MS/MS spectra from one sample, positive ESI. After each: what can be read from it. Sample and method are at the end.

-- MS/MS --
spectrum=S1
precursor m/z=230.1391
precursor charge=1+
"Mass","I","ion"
"42.0334","8","C2H4N+"
"58.0666","8",""
"80.0484","6","C5H6N+"
"82.0653","17","C5H8N+"
"107.0597","7","C6H7N2+"
"124.0865","30","C6H10N3+"
"148.0844","8",""
"156.8929","4",""
"189.1106","17",""
"230.1391","100","C12H16N5+ (precursor)"
Call: Ion formula C12H16N5+; adduct and structure open. Class: Diazines. Confidence 0.94.

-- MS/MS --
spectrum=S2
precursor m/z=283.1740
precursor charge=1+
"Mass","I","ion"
"45.0342","72","C2H5O+"
"46.0368","11",""
"73.0372","3",""
"89.0597","100","C4H9O2+"
"140.9131","5",""
"151.0730","6",""
"155.1069","6","C9H15O2+"
"161.0913","3",""
"177.0862","9",""
Call: [M+H]+ of C12H26O7: Hexaethylene glycol, OCCOCCOCCOCCOCCOCCO. Class: Organooxygen compounds. Confidence 0.93.
Possible structures for C12H26O7 [M+H]+ (probability): Hexaethylene glycol, OCCOCCOCCOCCOCCOCCO 93% | not listed 7%

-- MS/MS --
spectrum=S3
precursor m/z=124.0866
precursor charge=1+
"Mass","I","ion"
"41.0385","14","C3H5+ (loss of C3H5N3)"
"42.0348","45","C2H4N+ (loss of C4H6N2)"
"42.9393","6",""
"43.0295","8",""
"66.0332","12","C4H4N+ (loss of C2H6N2)"
"77.0400","6",""
"83.0608","100","C4H7N2+ (loss of C2H3N)"
"107.0576","13",""
"124.0873","67","C6H10N3+ (precursor)"
Call: Ion formula C6H10N3+; adduct and structure open. Confidence 1.00.

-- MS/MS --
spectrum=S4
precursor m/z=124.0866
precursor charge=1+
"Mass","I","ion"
"42.0345","100","C2H4N+ (loss of C4H6N2)"
"66.0335","10","C4H4N+ (loss of C2H6N2)"
"80.0497","12","C5H6N+ (loss of CH4N2)"
"83.0603","89","C4H7N2+ (loss of C2H3N)"
"95.0574","4",""
"107.0590","21",""
"124.0859","87","C6H10N3+ (precursor)"
Call: Ion formula C6H10N3+; adduct and structure open. Confidence 1.00.

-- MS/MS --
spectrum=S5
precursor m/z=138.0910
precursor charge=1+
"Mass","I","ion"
"79.0539","17","C6H7+ (loss of C2H5NO)"
"82.0653","11","C5H8N+ (loss of C3H4O)"
"91.0533","12","C7H7+ (loss of CH5NO)"
"94.0672","9",""
"95.0720","17",""
"95.0829","12",""
"110.0610","11","C6H8NO+ (loss of C2H4)"
"120.0304","9",""
"121.0882","52","C8H11N+•"
"138.0910","100","C8H12NO+ (precursor)"
Call: C8H12NO+; most likely C8H11NO as [M+H]+. No structure assigned. Confidence 0.94.
Possible structures for C8H11NO [M+H]+ (probability): 5-oxa-1-azatricyclo[5.2.1.04,10]dec-7-ene, C1=C2COC3CCN(C1)C23 27% | C=C1C=C[N+]2([O-])CCCC12 (in silico) 4% | ON=C1CCC2=C1CCC2 4% | 6-methyl-3-nitrosohepta-1,3,5-triene, C=CC(=CC=C(C)C)N=O 3% | not listed 62%

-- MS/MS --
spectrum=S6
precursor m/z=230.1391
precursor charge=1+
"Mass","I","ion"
"42.0344","18","C2H4N+"
"43.0546","10","C3H7+"
"58.0650","27","C3H8N+"
"82.0656","21","C5H8N+"
"84.9584","6",""
"107.0592","11","C6H7N2+"
"124.0871","19","C6H10N3+"
"148.0836","10",""
"149.0808","33","C7H9N4+ (loss of C5H7N)"
"230.1393","100","C12H16N5+ (precursor)"
Call: Ion formula C12H16N5+; adduct and structure open. Confidence 0.94.

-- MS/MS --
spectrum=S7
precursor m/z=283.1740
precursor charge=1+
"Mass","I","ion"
"43.0168","9","C2H3O+"
"45.0343","100","C2H5O+"
"69.0692","6","C5H9+"
"71.0487","9","C4H7O+"
"89.0599","76","C4H9O2+"
"95.0859","12","C7H11+"
"96.0775","6",""
"133.0848","35","C6H13O3+"
"177.0859","20",""
"214.9138","12",""
Call: [M+H]+ of C12H26O7: Hexaethylene glycol, OCCOCCOCCOCCOCCOCCO. Confidence 0.93.
Possible structures for C12H26O7 [M+H]+ (probability): Hexaethylene glycol, OCCOCCOCCOCCOCCOCCO 93% | not listed 7%

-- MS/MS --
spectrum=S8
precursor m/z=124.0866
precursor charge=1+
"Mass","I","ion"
"42.0339","46","C2H4N+ (loss of C4H6N2)"
"66.0347","10","C4H4N+ (loss of C2H6N2)"
"69.0440","4","C3H5N2+ (loss of C3H5N)"
"83.0603","53","C4H7N2+ (loss of C2H3N)"
"124.0868","100","C6H10N3+ (precursor)"
Call: Ion formula C6H10N3+; adduct and structure open. Confidence 0.98.

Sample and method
Organism or sample type: Homo sapiens
Instrument: 6545 Q-TOF LC/MS
Study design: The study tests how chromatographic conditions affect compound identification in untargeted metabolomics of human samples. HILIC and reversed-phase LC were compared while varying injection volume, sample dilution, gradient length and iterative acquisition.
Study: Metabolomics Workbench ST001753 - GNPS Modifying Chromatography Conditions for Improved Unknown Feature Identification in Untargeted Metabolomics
Tags: GNPS
